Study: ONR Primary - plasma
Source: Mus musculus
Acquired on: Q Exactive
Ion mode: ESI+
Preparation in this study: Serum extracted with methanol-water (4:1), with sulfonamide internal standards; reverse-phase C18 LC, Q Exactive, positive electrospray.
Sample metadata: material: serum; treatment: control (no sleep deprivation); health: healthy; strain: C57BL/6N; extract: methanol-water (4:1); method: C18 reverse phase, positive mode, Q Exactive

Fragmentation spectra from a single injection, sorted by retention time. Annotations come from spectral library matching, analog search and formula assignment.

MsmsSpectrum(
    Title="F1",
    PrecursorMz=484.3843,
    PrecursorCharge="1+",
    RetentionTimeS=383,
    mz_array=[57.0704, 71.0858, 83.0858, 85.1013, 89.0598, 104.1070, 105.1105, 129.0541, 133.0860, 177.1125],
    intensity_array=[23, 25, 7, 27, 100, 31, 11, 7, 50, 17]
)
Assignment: The ion is C24H54NO8+. Class: Organooxygen compounds. (p = 1.00).
Annotated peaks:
m/z 177.1125 C8H17O4+
m/z 133.0860 C6H13O3+
m/z 129.0541 C6H9O3+
m/z 89.0598 C4H9O2+
m/z 85.1013 C6H13+
m/z 83.0858 C6H11+
m/z 71.0858 C5H11+
m/z 57.0704 C4H9+

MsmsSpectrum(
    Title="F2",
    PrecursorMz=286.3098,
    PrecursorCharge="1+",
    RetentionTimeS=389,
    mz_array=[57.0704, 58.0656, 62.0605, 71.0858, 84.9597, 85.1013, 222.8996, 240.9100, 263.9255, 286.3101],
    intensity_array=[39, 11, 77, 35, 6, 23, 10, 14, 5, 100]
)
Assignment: Ion C18H40NO+, likely [M+H]+ of C18H39NO; structure open. (p = 0.93).
Chance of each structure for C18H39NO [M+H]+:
2-(hexadecan-2-ylamino)ethanol, CCCCCCCCCCCCCCC(C)NCCO: 10%
none of these: 90%
Annotated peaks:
m/z 286.3101 C18H40NO+ precursor
m/z 85.1013 C6H13+
m/z 71.0858 C5H11+
m/z 62.0605 C2H8NO+
m/z 58.0656 C3H8N+
m/z 57.0704 C4H9+

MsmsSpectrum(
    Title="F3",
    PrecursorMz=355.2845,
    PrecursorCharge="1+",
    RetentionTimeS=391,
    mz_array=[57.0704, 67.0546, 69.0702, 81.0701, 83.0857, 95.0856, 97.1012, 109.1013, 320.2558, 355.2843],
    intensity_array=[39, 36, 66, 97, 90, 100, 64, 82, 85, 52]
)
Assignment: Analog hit: MG 18:1 | [M+H-H2O]+ | delta +15.9949 | +O. That gives C21H39O4+. The link is tentative.
Annotated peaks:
m/z 355.2843 C21H39O4+ precursor
m/z 109.1013 C8H13+
m/z 97.1012 C7H13+
m/z 95.0856 C7H11+
m/z 83.0857 C6H11+
m/z 81.0701 C6H9+
m/z 69.0702 C5H9+
m/z 67.0546 C5H7+
m/z 57.0704 C4H9+

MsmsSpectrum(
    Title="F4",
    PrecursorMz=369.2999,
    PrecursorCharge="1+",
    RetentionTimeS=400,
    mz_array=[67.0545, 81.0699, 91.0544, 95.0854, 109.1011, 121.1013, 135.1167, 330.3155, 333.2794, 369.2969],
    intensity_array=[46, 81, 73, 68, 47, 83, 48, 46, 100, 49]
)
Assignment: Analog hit: FA 20:3;O2 | [M+H]+ | delta +30.0470 | +C2H6. Formula C22H40O4, [M+H]+. Treat the relationship as a lead only.
Annotated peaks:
m/z 369.2969 C22H41O4+ precursor
m/z 333.2794 C22H37O2+ loss of 2 H2O
m/z 135.1167 C10H15+
m/z 121.1013 C9H13+
m/z 109.1011 C8H13+
m/z 95.0854 C7H11+
m/z 91.0544 C7H7+
m/z 81.0699 C6H9+
m/z 67.0545 C5H7+

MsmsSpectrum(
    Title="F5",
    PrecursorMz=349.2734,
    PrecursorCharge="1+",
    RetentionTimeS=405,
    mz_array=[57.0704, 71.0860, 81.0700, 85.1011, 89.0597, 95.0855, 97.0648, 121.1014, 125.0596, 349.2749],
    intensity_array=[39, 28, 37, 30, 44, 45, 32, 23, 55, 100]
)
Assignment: The ion is C22H37O3+. (p = 0.99).
Annotated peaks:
m/z 349.2749 C22H37O3+ precursor
m/z 125.0596 C7H9O2+
m/z 121.1014 C9H13+
m/z 97.0648 C6H9O+
m/z 95.0855 C7H11+
m/z 85.1011 C6H13+
m/z 81.0700 C6H9+
m/z 71.0860 C5H11+
m/z 57.0704 C4H9+

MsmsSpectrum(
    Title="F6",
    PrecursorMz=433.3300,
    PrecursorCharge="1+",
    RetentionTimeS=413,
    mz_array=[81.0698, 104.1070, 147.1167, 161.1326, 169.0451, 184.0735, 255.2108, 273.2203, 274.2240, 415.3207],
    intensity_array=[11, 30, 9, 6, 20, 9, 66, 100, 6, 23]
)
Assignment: The ion is C27H45O4+. (p = 1.00).
Annotated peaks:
m/z 415.3207 C27H43O3+ loss of H2O
m/z 273.2203 C19H29O+
m/z 255.2108 C19H27+
m/z 161.1326 C12H17+
m/z 147.1167 C11H15+
m/z 81.0698 C6H9+

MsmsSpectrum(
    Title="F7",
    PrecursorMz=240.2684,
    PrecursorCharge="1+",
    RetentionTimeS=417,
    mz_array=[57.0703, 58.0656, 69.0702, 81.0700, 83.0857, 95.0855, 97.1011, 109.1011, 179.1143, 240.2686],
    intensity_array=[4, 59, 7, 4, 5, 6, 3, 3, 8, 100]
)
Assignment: The ion is C16H34N+. (p = 1.00).
Annotated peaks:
m/z 240.2686 C16H34N+ precursor
m/z 109.1011 C8H13+
m/z 97.1011 C7H13+
m/z 95.0855 C7H11+
m/z 83.0857 C6H11+
m/z 81.0700 C6H9+
m/z 69.0702 C5H9+
m/z 58.0656 C3H8N+
m/z 57.0703 C4H9+

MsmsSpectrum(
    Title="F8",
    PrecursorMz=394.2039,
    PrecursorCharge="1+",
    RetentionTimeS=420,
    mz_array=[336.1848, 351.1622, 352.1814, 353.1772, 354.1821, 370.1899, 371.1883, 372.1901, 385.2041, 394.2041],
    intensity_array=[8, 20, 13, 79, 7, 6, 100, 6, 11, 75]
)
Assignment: No annotation.

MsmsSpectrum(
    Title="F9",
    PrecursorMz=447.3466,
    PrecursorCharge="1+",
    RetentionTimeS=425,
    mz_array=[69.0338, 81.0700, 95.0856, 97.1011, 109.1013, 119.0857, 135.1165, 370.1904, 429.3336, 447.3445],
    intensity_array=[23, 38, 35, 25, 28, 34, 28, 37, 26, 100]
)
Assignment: The ion is C28H47O4+. (p = 0.93).
Annotated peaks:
m/z 447.3445 C28H47O4+ precursor
m/z 135.1165 C10H15+
m/z 119.0857 C9H11+
m/z 109.1013 C8H13+
m/z 97.1011 C7H13+
m/z 95.0856 C7H11+
m/z 81.0700 C6H9+
m/z 69.0338 C4H5O+

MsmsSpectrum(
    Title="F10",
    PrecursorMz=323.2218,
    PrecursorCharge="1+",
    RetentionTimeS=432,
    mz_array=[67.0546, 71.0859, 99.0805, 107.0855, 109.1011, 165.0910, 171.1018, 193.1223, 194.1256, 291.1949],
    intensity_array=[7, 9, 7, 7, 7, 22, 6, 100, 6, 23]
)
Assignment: Ion C19H31O4+, likely [M+H]+ of C19H30O4; structure open. (p = 0.89).
Annotated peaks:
m/z 291.1949 C18H27O3+ loss of CH4O
m/z 193.1223 C12H17O2+
m/z 171.1018 C9H15O3+
m/z 165.0910 C10H13O2+
m/z 109.1011 C8H13+
m/z 107.0855 C8H11+
m/z 99.0805 C6H11O+
m/z 71.0859 C5H11+
m/z 67.0546 C5H7+

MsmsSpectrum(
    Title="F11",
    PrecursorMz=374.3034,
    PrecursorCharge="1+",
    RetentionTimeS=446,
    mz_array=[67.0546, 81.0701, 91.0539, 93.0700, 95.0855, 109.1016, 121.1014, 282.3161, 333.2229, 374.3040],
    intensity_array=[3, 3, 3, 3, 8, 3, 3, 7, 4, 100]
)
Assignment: The ion is C22H41NNaO2+. Another ion of the same compound would help confirm this. (p = 0.91).
Annotated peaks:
m/z 374.3040 C22H41NNaO2+ precursor
m/z 282.3161 C19H40N+ loss of C3HNaO2
m/z 121.1014 C9H13+
m/z 109.1016 C8H13+
m/z 95.0855 C7H11+
m/z 93.0700 C7H9+
m/z 91.0539 C7H7+
m/z 81.0701 C6H9+
m/z 67.0546 C5H7+

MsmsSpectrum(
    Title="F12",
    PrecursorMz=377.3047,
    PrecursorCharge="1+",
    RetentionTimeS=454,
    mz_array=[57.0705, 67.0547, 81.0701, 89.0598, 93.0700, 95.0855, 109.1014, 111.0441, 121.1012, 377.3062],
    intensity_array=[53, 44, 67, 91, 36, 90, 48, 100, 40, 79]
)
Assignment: The ion is C24H41O3+. (p = 0.98).
Annotated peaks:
m/z 377.3062 C24H41O3+ precursor
m/z 121.1012 C9H13+
m/z 111.0441 C6H7O2+
m/z 109.1014 C8H13+
m/z 95.0855 C7H11+
m/z 93.0700 C7H9+
m/z 81.0701 C6H9+
m/z 67.0547 C5H7+
m/z 57.0705 C4H9+

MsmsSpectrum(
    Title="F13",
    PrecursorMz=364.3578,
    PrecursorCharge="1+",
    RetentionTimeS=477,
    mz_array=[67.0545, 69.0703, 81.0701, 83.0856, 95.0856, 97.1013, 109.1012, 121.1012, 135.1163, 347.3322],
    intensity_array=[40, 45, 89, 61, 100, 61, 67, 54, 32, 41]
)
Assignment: The ion is C24H46NO+. (p = 1.00).
Annotated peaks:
m/z 347.3322 C24H43O+ loss of NH3
m/z 135.1163 C10H15+
m/z 121.1012 C9H13+
m/z 109.1012 C8H13+
m/z 97.1013 C7H13+
m/z 95.0856 C7H11+
m/z 83.0856 C6H11+
m/z 81.0701 C6H9+
m/z 69.0703 C5H9+
m/z 67.0545 C5H7+

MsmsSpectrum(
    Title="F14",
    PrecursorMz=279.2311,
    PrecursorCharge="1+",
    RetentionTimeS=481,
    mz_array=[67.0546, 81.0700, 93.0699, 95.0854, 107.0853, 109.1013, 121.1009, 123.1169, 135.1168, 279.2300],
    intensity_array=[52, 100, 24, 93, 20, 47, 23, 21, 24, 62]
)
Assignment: Lipid FA 18:2;O (C18H32O3, [M+H-H2O]+), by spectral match. Only the carbons, unsaturation and extra oxygens of the chain are known.
Annotated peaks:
m/z 279.2300 C18H31O2+ precursor
m/z 135.1168 C10H15+
m/z 123.1169 C9H15+
m/z 121.1009 C9H13+
m/z 109.1013 C8H13+
m/z 107.0853 C8H11+
m/z 95.0854 C7H11+
m/z 93.0699 C7H9+
m/z 81.0700 C6H9+
m/z 67.0546 C5H7+

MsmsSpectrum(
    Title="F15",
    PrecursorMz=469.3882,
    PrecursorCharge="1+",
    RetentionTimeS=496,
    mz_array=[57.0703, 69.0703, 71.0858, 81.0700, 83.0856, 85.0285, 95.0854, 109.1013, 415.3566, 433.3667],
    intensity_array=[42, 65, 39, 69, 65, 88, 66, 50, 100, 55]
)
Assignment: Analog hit: MG 24:1 | [M+H]+ | delta +27.9949 | +CO. Ion C28H53O5+, neutral C28H52O5. The scaffold is a hypothesis.
Annotated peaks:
m/z 109.1013 C8H13+
m/z 95.0854 C7H11+
m/z 85.0285 C4H5O2+
m/z 83.0856 C6H11+
m/z 81.0700 C6H9+
m/z 71.0858 C5H11+
m/z 69.0703 C5H9+
m/z 57.0703 C4H9+

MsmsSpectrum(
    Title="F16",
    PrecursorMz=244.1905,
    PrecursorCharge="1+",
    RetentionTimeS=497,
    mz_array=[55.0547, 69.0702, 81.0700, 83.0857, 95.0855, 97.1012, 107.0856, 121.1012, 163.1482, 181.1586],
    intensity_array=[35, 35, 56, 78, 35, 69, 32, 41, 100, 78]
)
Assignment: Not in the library, but it fragments like Brassylic acid (O=C(O)CCCCCCCCCCCC(=O)O) offset by -0.9840 = +HN -O. Ion C13H26NO3+, neutral C13H25NO3. Suggests O replaced by NH (such as acid to amide).
Annotated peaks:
m/z 181.1586 C12H21O+ loss of CH5NO2
m/z 163.1482 C12H19+ loss of CH7NO3
m/z 121.1012 C9H13+
m/z 107.0856 C8H11+
m/z 97.1012 C7H13+
m/z 95.0855 C7H11+
m/z 83.0857 C6H11+
m/z 81.0700 C6H9+
m/z 69.0702 C5H9+
m/z 55.0547 C4H7+

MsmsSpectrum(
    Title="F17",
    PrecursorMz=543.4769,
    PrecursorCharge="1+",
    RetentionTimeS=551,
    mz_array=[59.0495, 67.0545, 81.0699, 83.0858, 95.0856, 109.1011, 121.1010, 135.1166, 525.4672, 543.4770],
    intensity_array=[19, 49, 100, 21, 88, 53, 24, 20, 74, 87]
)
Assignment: The ion is C36H63O3+. (p = 0.94).
Annotated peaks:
m/z 543.4770 C36H63O3+ precursor
m/z 525.4672 C36H61O2+ loss of H2O
m/z 135.1166 C10H15+
m/z 121.1010 C9H13+
m/z 109.1011 C8H13+
m/z 95.0856 C7H11+
m/z 83.0858 C6H11+
m/z 81.0699 C6H9+
m/z 67.0545 C5H7+
m/z 59.0495 C3H7O+

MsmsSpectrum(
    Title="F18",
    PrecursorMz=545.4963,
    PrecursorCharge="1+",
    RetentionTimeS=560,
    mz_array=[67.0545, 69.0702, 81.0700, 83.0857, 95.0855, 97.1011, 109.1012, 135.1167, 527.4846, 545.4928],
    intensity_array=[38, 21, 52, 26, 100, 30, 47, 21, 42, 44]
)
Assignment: Formula C33H68O3S ([M+H]+), rings plus double bonds: 0. No structure assigned.
Annotated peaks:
m/z 545.4928 C33H69O3S+ precursor
m/z 527.4846 C33H67O2S+ loss of H2O
m/z 135.1167 C10H15+
m/z 109.1012 C8H13+
m/z 97.1011 C7H13+
m/z 95.0855 C7H11+
m/z 83.0857 C6H11+
m/z 81.0700 C6H9+
m/z 69.0702 C5H9+
m/z 67.0545 C5H7+

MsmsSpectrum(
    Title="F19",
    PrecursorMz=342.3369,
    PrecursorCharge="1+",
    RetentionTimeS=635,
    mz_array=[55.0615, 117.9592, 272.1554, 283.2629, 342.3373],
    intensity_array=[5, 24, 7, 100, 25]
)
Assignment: The ion is C21H44NO2+. (p = 0.97).
Annotated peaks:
m/z 342.3373 C21H44NO2+ precursor
m/z 283.2629 C18H35O2+ loss of C3H9N

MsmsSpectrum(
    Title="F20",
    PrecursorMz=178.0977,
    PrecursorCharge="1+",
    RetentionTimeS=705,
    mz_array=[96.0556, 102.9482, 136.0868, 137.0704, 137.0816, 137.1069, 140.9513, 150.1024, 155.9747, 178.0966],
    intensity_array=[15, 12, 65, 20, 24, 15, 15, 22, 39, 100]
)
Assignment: The ion is C9H12N3O+. (p = 0.92).
Annotated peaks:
m/z 178.0966 C9H12N3O+ precursor
m/z 150.1024 C8H12N3+ loss of CO
m/z 137.0704 C7H9N2O+ loss of C2H3N
m/z 136.0868 C7H10N3+ loss of C2H2O
m/z 96.0556 C4H6N3+ loss of C5H6O
